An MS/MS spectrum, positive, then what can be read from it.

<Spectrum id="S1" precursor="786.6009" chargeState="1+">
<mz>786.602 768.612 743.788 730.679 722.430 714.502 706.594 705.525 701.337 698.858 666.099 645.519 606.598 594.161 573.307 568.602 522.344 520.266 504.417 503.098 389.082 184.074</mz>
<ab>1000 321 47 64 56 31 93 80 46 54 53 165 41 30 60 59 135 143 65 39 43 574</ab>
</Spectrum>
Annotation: phosphatidylcholine; PC 36:2; C44H84NO8P; [M+H]+. RT 39.8 min.
Fragment ions: 786.602 C44H85NO8P+ precursor | 705.525 C42H74O6P+ (C2H11NO2 lost) | 645.519 C37H74O6P+ | 606.598 C43H76N+ | 568.602 C37H78NO2+ | 504.417 C28H59NO4P+ | 184.074 C5H15NO4P+

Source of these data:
Organism: Homo sapiens
MS platform: LTQ Orbitrap Velos
Study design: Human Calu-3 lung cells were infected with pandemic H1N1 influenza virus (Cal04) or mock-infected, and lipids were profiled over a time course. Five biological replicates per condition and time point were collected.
Treatment: pandemic H1N1 influenza virus (Cal04)
Method: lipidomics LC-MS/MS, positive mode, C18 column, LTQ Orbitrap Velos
Material: cultured lung cells, lipid extract
Extract: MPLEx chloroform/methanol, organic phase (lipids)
Time: 12 h
Strain: Calu-3
Dataset: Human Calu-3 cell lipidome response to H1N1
Keywords: omics, lipidomics, H7N9
MassIVE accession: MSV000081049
